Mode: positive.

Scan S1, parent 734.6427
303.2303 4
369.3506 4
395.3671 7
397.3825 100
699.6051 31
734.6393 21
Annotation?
Likely formula C49H80O3 ([M+NH4]+, ion C49H84NO3+). Class: Steroids and steroid derivatives. Elutes at 9.6 min.
Structure candidates for C49H80O3 [M+NH4]+, most likely first: 0.06 CCCCCC=CCC=CCC=CC=CC(O)CCCC(=O)OC1CCC2(C)C(=CCC3C2CCC2(C)C(C(C)CCC(CC)C(C)C)CCC32)C1 (in silico); 0.04 CCCCCC(O)C=CC=CCC=CCC=CCCCC(=O)OC1CCC2(C)C(=CCC3C2CCC2(C)C(C(C)CCC(CC)C(C)C)CCC32)C1 (in silico); 0.90 none of these
Annotated peaks: m/z 734.6393 C49H84NO3+ precursor; m/z 699.6051 C49H79O2+; m/z 397.3825 C29H49+; m/z 395.3671 C29H47+; m/z 369.3506 C27H45+; m/z 303.2303 C20H31O2+

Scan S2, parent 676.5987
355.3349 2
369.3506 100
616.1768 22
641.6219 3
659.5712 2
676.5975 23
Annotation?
Level 3: CE 19:4 | C46H74O2 | [M+NH4]+. Double-bond position and branching are not determined. Elutes at 10.5 min.
Annotated peaks: m/z 676.5975 C46H78NO2+ precursor; m/z 369.3506 C27H45+

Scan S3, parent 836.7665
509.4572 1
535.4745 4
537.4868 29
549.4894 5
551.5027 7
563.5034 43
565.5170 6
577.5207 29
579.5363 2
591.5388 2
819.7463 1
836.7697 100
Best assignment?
triacylglycerol; TG 49:1; C52H98O6; [M+NH4]+. Only the total of carbons and double bonds is known. Elutes at 10.5 min.
Annotated peaks: m/z 836.7697 C52H102NO6+ precursor; m/z 591.5388 C38H71O4+; m/z 579.5363 C37H71O4+; m/z 577.5207 C37H69O4+; m/z 565.5170 C36H69O4+; m/z 563.5034 C36H67O4+; m/z 551.5027 C35H67O4+; m/z 549.4894 C35H65O4+; m/z 537.4868 C34H65O4+; m/z 535.4745 C34H63O4+

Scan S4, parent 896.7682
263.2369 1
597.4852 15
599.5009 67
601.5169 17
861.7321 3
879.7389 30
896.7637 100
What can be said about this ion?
Level 3: TG 54:6 | C57H98O6 | [M+NH4]+. Elutes at 10.1 min.
Annotated peaks: m/z 896.7637 C57H102NO6+ precursor; m/z 879.7389 C57H99O6+; m/z 601.5169 C39H69O4+; m/z 599.5009 C39H67O4+; m/z 597.4852 C39H65O4+

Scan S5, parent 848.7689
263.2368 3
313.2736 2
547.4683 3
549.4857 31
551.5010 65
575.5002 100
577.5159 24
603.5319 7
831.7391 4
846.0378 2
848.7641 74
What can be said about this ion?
Lipid: TG 50:2 (C53H98O6, [M+NH4]+). Only the total of carbons and double bonds is known. Elutes at 10.4 min.
Annotated peaks: m/z 848.7641 C53H102NO6+ precursor; m/z 603.5319 C39H71O4+; m/z 577.5159 C37H69O4+; m/z 575.5002 C37H67O4+; m/z 551.5010 C35H67O4+; m/z 549.4857 C35H65O4+

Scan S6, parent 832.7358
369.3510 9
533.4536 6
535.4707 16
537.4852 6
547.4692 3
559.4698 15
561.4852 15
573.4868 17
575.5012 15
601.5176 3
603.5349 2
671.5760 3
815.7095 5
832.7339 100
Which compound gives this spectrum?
Lipid: TG 49:3 (C52H94O6, [M+NH4]+). Elutes at 10.1 min.
Annotated peaks: m/z 832.7339 C52H98NO6+ precursor; m/z 815.7095 C52H95O6+; m/z 603.5349 C39H71O4+; m/z 601.5176 C39H69O4+; m/z 575.5012 C37H67O4+; m/z 573.4868 C37H65O4+; m/z 561.4852 C36H65O4+; m/z 559.4698 C36H63O4+; m/z 547.4692 C35H63O4+; m/z 537.4852 C34H65O4+; m/z 535.4707 C34H63O4+; m/z 533.4536 C34H61O4+; m/z 369.3510 C27H45+

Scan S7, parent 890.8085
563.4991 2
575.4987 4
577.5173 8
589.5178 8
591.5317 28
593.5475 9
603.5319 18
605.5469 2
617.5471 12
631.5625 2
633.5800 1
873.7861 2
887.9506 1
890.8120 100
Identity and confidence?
Likely formula C56H104O6 ([M+NH4]+, ion C56H108NO6+). Elutes at 10.8 min.
Annotated peaks: m/z 890.8120 C56H108NO6+ precursor; m/z 873.7861 C56H105O6+; m/z 633.5800 C41H77O4+; m/z 631.5625 C41H75O4+; m/z 617.5471 C40H73O4+; m/z 605.5469 C39H73O4+; m/z 603.5319 C39H71O4+; m/z 593.5475 C38H73O4+; m/z 591.5317 C38H71O4+; m/z 589.5178 C38H69O4+; m/z 577.5173 C37H69O4+

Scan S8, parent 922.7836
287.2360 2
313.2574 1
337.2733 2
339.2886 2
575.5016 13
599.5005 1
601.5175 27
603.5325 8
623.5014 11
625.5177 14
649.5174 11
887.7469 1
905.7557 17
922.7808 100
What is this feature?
[M+NH4]+ of TG 56:7, C59H100O6 (rule-based lipid annotation). Elutes at 10.2 min.
Annotated peaks: m/z 922.7808 C59H104NO6+ precursor; m/z 905.7557 C59H101O6+; m/z 887.7469 C59H99O5+; m/z 649.5174 C43H69O4+; m/z 625.5177 C41H69O4+; m/z 623.5014 C41H67O4+; m/z 603.5325 C39H71O4+; m/z 601.5175 C39H69O4+; m/z 599.5005 C39H67O4+; m/z 575.5016 C37H67O4+; m/z 339.2886 C21H39O3+; m/z 337.2733 C21H37O3+; m/z 287.2360 C20H31O+

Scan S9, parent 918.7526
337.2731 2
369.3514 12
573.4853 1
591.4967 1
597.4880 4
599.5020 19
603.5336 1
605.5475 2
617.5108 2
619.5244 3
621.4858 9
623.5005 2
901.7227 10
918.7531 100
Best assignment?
Level 3: TG 56:9 | C59H96O6 | [M+NH4]+. Sum composition; the individual chains are not resolved. Elutes at 9.8 min.
Annotated peaks: m/z 918.7531 C59H100NO6+ precursor; m/z 901.7227 C59H97O6+; m/z 623.5005 C41H67O4+; m/z 621.4858 C41H65O4+; m/z 617.5108 C39H69O5+; m/z 605.5475 C39H73O4+; m/z 603.5336 C39H71O4+; m/z 599.5020 C39H67O4+; m/z 597.4880 C39H65O4+; m/z 591.4967 C37H67O5+; m/z 573.4853 C37H65O4+; m/z 369.3514 C27H45+; m/z 337.2731 C21H37O3+

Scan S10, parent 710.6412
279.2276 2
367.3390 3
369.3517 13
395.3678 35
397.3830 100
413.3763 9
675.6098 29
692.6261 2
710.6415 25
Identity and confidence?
Likely formula C47H80O3 ([M+NH4]+, ion C47H84NO3+). Elutes at 9.6 min.
Structure candidates for C47H80O3 [M+NH4]+, most likely first: 0.07 CCC=CCC=CCC=CCCCCCCCC(=O)OC1(O)CCCC2CCC3C4CCC(C(C)CCC(CC)C(C)C)C4(C)CCC3C21C; 0.06 CCCCCC=CC=CC(O)CCCCCCCC(=O)OC1CCC2(C)C(=CCC3C2CCC2(C)C(C(C)CCC(CC)C(C)C)CCC32)C1 (in silico); 0.05 CCCCCC(O)C=CC=CCCCCCCCC(=O)OC1CCC2(C)C(=CCC3C2CCC2(C)C(C(C)CCC(CC)C(C)C)CCC32)C1 (in silico); 0.04 CCCCCC1OC1CC=CCCCCCCCC(=O)OC1CCC2(C)C(=CCC3C2CCC2(C)C(C(C)CCC(CC)C(C)C)CCC32)C1 (in silico); 0.78 none of these
Annotated peaks: m/z 710.6415 C47H84NO3+ precursor; m/z 675.6098 C47H79O2+; m/z 413.3763 C29H49O+; m/z 397.3830 C29H49+; m/z 395.3678 C29H47+; m/z 369.3517 C27H45+

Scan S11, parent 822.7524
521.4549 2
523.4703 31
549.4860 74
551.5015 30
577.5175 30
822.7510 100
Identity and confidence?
Lipid: TG 48:1 (C51H96O6, [M+NH4]+). Elutes at 10.4 min.
Annotated peaks: m/z 822.7510 C51H100NO6+ precursor; m/z 577.5175 C37H69O4+; m/z 551.5015 C35H67O4+; m/z 549.4860 C35H65O4+; m/z 523.4703 C33H63O4+

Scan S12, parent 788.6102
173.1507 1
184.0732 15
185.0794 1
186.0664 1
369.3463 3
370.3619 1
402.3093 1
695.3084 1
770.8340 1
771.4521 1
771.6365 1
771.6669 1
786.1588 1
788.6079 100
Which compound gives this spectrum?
[M+H]+ of PC 36:1, C44H86NO8P (rule-based lipid annotation). Elutes at 10.1 min.
Annotated peaks: m/z 184.0732 C5H15NO4P+

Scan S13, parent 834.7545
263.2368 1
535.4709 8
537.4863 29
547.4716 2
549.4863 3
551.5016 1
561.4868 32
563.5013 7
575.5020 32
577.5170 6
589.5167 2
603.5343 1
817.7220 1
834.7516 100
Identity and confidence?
triacylglycerol; TG 49:2; C52H96O6; [M+NH4]+. Sum composition; the individual chains are not resolved. Elutes at 10.3 min.
Annotated peaks: m/z 834.7516 C52H100NO6+ precursor; m/z 589.5167 C38H69O4+; m/z 577.5170 C37H69O4+; m/z 575.5020 C37H67O4+; m/z 563.5013 C36H67O4+; m/z 561.4868 C36H65O4+; m/z 549.4863 C35H65O4+; m/z 547.4716 C35H63O4+; m/z 537.4863 C34H65O4+; m/z 535.4709 C34H63O4+

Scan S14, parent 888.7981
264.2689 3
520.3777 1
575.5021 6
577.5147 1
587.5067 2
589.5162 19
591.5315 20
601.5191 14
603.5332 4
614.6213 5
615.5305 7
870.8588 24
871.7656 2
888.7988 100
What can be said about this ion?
triacylglycerol; TG 53:3; C56H102O6; [M+NH4]+. Elutes at 10.6 min.
Annotated peaks: m/z 888.7988 C56H106NO6+ precursor; m/z 614.6213 C42H80NO+; m/z 603.5332 C39H71O4+; m/z 601.5191 C39H69O4+; m/z 591.5315 C38H71O4+; m/z 589.5162 C38H69O4+; m/z 587.5067 C38H67O4+; m/z 575.5021 C37H67O4+; m/z 264.2689 C18H34N+

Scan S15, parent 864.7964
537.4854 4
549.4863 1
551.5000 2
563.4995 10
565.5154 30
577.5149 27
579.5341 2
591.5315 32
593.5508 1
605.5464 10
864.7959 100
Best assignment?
Level 3: TG 51:1 | C54H102O6 | [M+NH4]+. Elutes at 10.7 min.
Annotated peaks: m/z 864.7959 C54H106NO6+ precursor; m/z 591.5315 C38H71O4+; m/z 579.5341 C37H71O4+; m/z 551.5000 C35H67O4+; m/z 537.4854 C34H65O4+

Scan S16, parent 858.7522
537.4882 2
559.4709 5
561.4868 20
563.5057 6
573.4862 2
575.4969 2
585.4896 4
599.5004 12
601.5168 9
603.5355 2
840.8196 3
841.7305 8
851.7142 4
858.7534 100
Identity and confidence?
[M+NH4]+ of TG 51:4, C54H96O6 (rule-based lipid annotation). Only the total of carbons and double bonds is known. Elutes at 10.2 min.
Annotated peaks: m/z 858.7534 C54H100NO6+ precursor; m/z 841.7305 C54H97O6+; m/z 603.5355 C39H71O4+; m/z 601.5168 C39H69O4+; m/z 599.5004 C39H67O4+; m/z 585.4896 C38H65O4+; m/z 573.4862 C37H65O4+; m/z 563.5057 C36H67O4+; m/z 561.4868 C36H65O4+; m/z 559.4709 C36H63O4+; m/z 537.4882 C34H65O4+

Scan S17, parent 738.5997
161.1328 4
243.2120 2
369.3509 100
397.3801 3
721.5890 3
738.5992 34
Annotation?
Likely formula C47H76O5 ([M+NH4]+, ion C47H80NO5+). Elutes at 10.0 min.
Structure candidates for C47H76O5 [M+NH4]+, most likely first: 0.14 CCCCCC(O)C=CC1C(O)CC(=O)C1CC=CCCCC(=O)OC1CCC2(C)C(=CCC3C2CCC2(C)C(C(C)CCCC(C)C)CCC32)C1; 0.86 none of these
Annotated peaks: m/z 738.5992 C47H80NO5+ precursor; m/z 369.3509 C27H45+

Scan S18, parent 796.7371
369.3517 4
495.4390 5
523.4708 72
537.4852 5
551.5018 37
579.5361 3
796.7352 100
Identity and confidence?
Lipid: TG 46:0 (C49H94O6, [M+NH4]+). Sum composition; the individual chains are not resolved. Elutes at 10.4 min.
Annotated peaks: m/z 796.7352 C49H98NO6+ precursor; m/z 579.5361 C37H71O4+; m/z 551.5018 C35H67O4+; m/z 537.4852 C34H65O4+; m/z 523.4708 C33H63O4+; m/z 495.4390 C31H59O4+; m/z 369.3517 C27H45+

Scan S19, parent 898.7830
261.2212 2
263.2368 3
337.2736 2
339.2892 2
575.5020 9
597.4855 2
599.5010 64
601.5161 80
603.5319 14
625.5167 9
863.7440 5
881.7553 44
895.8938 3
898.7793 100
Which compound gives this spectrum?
triacylglycerol; TG 54:5; C57H100O6; [M+NH4]+. Only the total of carbons and double bonds is known. Elutes at 10.3 min.
Annotated peaks: m/z 898.7793 C57H104NO6+ precursor; m/z 881.7553 C57H101O6+; m/z 863.7440 C57H99O5+; m/z 625.5167 C41H69O4+; m/z 603.5319 C39H71O4+; m/z 601.5161 C39H69O4+; m/z 599.5010 C39H67O4+; m/z 575.5020 C37H67O4+

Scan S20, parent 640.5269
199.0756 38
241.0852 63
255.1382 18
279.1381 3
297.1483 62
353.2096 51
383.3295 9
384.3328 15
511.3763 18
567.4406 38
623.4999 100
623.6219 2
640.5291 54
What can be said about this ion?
Likely formula C41H66O4 ([M+NH4]+, ion C41H70NO4+). Elutes at 9.7 min.
Annotated peaks: m/z 640.5291 C41H70NO4+ precursor; m/z 623.4999 C41H67O4+; m/z 567.4406 C37H59O4+; m/z 511.3763 C33H51O4+; m/z 383.3295 C27H43O+; m/z 297.1483 C19H21O3+; m/z 255.1382 C17H19O2+; m/z 241.0852 C15H13O3+; m/z 199.0756 C13H11O2+

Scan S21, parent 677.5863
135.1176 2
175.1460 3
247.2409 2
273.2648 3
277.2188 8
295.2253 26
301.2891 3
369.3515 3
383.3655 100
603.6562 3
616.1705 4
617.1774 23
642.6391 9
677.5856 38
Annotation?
Likely formula C46H76O3 ([M+H]+, ion C46H77O3+). Elutes at 9.7 min.
Structure candidates for C46H76O3 [M+H]+, most likely first: 0.07 CCCCCc1oc(CCCCCCC(=O)OC2CCC3(C)C(=CCC4C3CCC3(C)C(C(C)CCCCC(C)C)CCC43)C2)c(C)c1C (in silico); 0.03 CCCCCC(=O)C=CC=CCCCCCCCC(=O)OC1CCC2(C)C(=CCC3C2CCC2(C)C(C(C)CCCCC(C)C)CCC32)C1 (in silico); 0.90 none of these
Annotated peaks: m/z 677.5856 C46H77O3+ precursor; m/z 383.3655 C28H47+; m/z 295.2253 C18H31O3+; m/z 277.2188 C18H29O2+

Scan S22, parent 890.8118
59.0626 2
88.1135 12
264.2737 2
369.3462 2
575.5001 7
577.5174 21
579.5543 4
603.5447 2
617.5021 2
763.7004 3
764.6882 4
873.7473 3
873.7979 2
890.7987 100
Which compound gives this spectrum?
Composition C56H108NO6+; not identified further. Elutes at 10.2 min.
Annotated peaks: m/z 873.7979 C56H105O6+; m/z 577.5174 C37H69O4+; m/z 575.5001 C37H67O4+

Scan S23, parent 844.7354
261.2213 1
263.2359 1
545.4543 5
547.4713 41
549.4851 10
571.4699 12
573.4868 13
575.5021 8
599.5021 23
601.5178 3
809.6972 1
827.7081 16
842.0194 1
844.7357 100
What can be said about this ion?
Lipid: TG 50:4 (C53H94O6, [M+NH4]+). Sum composition; the individual chains are not resolved. Elutes at 10.0 min.
Annotated peaks: m/z 844.7357 C53H98NO6+ precursor; m/z 827.7081 C53H95O6+; m/z 601.5178 C39H69O4+; m/z 599.5021 C39H67O4+; m/z 575.5021 C37H67O4+; m/z 573.4868 C37H65O4+; m/z 571.4699 C37H63O4+; m/z 549.4851 C35H65O4+; m/z 547.4713 C35H63O4+; m/z 545.4543 C35H61O4+

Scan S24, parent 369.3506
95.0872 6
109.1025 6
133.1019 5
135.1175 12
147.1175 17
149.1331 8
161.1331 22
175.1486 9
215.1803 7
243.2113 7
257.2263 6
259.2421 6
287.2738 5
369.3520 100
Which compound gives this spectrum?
Composition C27H45+; not identified further. Elutes at 10.7 min.
Annotated peaks: m/z 369.3520 C27H45+ precursor; m/z 287.2738 C21H35+; m/z 259.2421 C19H31+; m/z 257.2263 C19H29+; m/z 243.2113 C18H27+; m/z 215.1803 C16H23+; m/z 175.1486 C13H19+; m/z 161.1331 C12H17+; m/z 149.1331 C11H17+; m/z 147.1175 C11H15+; m/z 135.1175 C10H15+; m/z 133.1019 C10H13+; m/z 109.1025 C8H13+

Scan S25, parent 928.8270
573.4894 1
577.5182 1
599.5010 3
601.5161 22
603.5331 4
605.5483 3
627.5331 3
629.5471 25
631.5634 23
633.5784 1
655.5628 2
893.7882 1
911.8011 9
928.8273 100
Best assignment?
[M+NH4]+ of TG 56:4, C59H106O6 (rule-based lipid annotation). Elutes at 10.7 min.
Annotated peaks: m/z 928.8273 C59H110NO6+ precursor; m/z 911.8011 C59H107O6+; m/z 655.5628 C43H75O4+; m/z 633.5784 C41H77O4+; m/z 631.5634 C41H75O4+; m/z 629.5471 C41H73O4+; m/z 627.5331 C41H71O4+; m/z 605.5483 C39H73O4+; m/z 603.5331 C39H71O4+; m/z 601.5161 C39H69O4+; m/z 599.5010 C39H67O4+

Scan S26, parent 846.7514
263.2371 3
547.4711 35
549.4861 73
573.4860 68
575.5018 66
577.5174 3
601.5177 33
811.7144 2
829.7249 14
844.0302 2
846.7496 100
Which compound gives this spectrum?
Lipid: TG 50:3 (C53H96O6, [M+NH4]+). Sum composition; the individual chains are not resolved. Elutes at 10.2 min.
Annotated peaks: m/z 846.7496 C53H100NO6+ precursor; m/z 829.7249 C53H97O6+; m/z 601.5177 C39H69O4+; m/z 577.5174 C37H69O4+; m/z 575.5018 C37H67O4+; m/z 573.4860 C37H65O4+; m/z 549.4861 C35H65O4+; m/z 547.4711 C35H63O4+; m/z 263.2371 C18H31O+

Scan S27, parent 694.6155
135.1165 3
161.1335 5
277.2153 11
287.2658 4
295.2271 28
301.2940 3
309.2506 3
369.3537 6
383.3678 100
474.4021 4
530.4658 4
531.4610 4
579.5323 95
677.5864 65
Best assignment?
Likely formula C46H76O3 ([M+NH4]+, ion C46H80NO3+). Elutes at 9.7 min.
Structure candidates for C46H76O3 [M+NH4]+, most likely first: 0.11 CCCCCc1oc(CCCCCCC(=O)OC2CCC3(C)C(=CCC4C3CCC3(C)C(C(C)CCCCC(C)C)CCC43)C2)c(C)c1C (in silico); 0.04 CCCCCCc1cc(C)c(CCCCCCC(=O)OC2CCC3(C)C(=CCC4C3CCC3(C)C(C(C)CCCCC(C)C)CCC43)C2)o1 (in silico); 0.85 none of these
Annotated peaks: m/z 677.5864 C46H77O3+; m/z 383.3678 C28H47+; m/z 369.3537 C27H45+; m/z 295.2271 C18H31O3+; m/z 277.2153 C18H29O2+; m/z 161.1335 C12H17+

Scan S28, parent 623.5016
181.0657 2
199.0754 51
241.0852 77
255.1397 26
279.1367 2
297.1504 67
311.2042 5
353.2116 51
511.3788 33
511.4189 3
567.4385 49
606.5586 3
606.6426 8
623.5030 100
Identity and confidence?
Composition C41H67O4+; not identified further. Elutes at 9.7 min.
Annotated peaks: m/z 623.5030 C41H67O4+ precursor; m/z 567.4385 C37H59O4+; m/z 511.4189 C34H55O3+; m/z 511.3788 C33H51O4+; m/z 353.2116 C23H29O3+; m/z 297.1504 C19H21O3+; m/z 255.1397 C17H19O2+; m/z 241.0852 C15H13O3+; m/z 199.0754 C13H11O2+

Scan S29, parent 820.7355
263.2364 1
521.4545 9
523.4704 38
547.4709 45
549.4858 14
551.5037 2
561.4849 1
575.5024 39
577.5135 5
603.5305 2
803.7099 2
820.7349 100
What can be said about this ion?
[M+NH4]+ of TG 48:2, C51H94O6 (rule-based lipid annotation). Only the total of carbons and double bonds is known. Elutes at 10.2 min.
Annotated peaks: m/z 820.7349 C51H98NO6+ precursor; m/z 575.5024 C37H67O4+; m/z 551.5037 C35H67O4+; m/z 549.4858 C35H65O4+; m/z 547.4709 C35H63O4+; m/z 523.4704 C33H63O4+; m/z 521.4545 C33H61O4+

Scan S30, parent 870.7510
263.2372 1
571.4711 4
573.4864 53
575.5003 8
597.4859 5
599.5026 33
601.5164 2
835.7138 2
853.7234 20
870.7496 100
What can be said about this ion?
Lipid: TG 52:5 (C55H96O6, [M+NH4]+). Sum composition; the individual chains are not resolved. Elutes at 10.0 min.
Annotated peaks: m/z 870.7496 C55H100NO6+ precursor; m/z 853.7234 C55H97O6+; m/z 599.5026 C39H67O4+; m/z 597.4859 C39H65O4+; m/z 575.5003 C37H67O4+; m/z 573.4864 C37H65O4+; m/z 571.4711 C37H63O4+

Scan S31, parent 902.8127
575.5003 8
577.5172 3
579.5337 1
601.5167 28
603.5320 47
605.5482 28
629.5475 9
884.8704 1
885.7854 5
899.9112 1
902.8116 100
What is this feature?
[M+NH4]+ of TG 54:3, C57H104O6 (rule-based lipid annotation). Only the total of carbons and double bonds is known. Elutes at 10.7 min.
Annotated peaks: m/z 902.8116 C57H108NO6+ precursor; m/z 885.7854 C57H105O6+; m/z 629.5475 C41H73O4+; m/z 605.5482 C39H73O4+; m/z 603.5320 C39H71O4+; m/z 601.5167 C39H69O4+; m/z 577.5172 C37H69O4+; m/z 575.5003 C37H67O4+

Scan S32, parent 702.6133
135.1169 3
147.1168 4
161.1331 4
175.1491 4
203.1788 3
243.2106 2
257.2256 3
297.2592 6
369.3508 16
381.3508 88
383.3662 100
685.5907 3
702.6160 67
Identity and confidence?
SE 28:1/20:5, CCC=CCC=CCC=CCC=CCC=CCCCC(=O)OC1CCC2(C)C(=CCC3C2CCC2(C)C(C(C)CCC(C)C(C)C)CCC32)C1 or a close isomer (C48H76O2, [M+NH4]+). Class: Steroids and steroid derivatives. Elutes at 10.6 min.
Structure candidates for C48H76O2 [M+NH4]+, most likely first: 0.48 SE 28:1/20:5, CCC=CCC=CCC=CCC=CCC=CCCCC(=O)OC1CCC2(C)C(=CCC3C2CCC2(C)C(C(C)CCC(C)C(C)C)CCC32)C1; 0.52 none of these
Annotated peaks: m/z 702.6160 C48H80NO2+ precursor; m/z 383.3662 C28H47+; m/z 381.3508 C28H45+; m/z 369.3508 C27H45+; m/z 297.2592 C22H33+

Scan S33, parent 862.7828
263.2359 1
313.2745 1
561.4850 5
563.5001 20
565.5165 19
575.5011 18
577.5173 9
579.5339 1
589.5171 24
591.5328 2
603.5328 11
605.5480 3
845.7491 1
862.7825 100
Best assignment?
Level 3: TG 51:2 | C54H100O6 | [M+NH4]+. Elutes at 10.6 min.
Annotated peaks: m/z 862.7825 C54H104NO6+ precursor; m/z 605.5480 C39H73O4+; m/z 603.5328 C39H71O4+; m/z 591.5328 C38H71O4+; m/z 589.5171 C38H69O4+; m/z 577.5173 C37H69O4+; m/z 575.5011 C37H67O4+; m/z 565.5165 C36H69O4+; m/z 563.5001 C36H67O4+; m/z 561.4850 C36H65O4+

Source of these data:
Organism or sample type: Rattus norvegicus
Study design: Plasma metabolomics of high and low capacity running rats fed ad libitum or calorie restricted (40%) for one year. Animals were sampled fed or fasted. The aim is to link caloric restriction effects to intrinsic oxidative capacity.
Method: reversed phase LC-QTOF
Genotype: low capacity runner
Treatment: caloric restriction 40%
Material: plasma
Feeding state: Fast
Time: 52 weeks of diet
Data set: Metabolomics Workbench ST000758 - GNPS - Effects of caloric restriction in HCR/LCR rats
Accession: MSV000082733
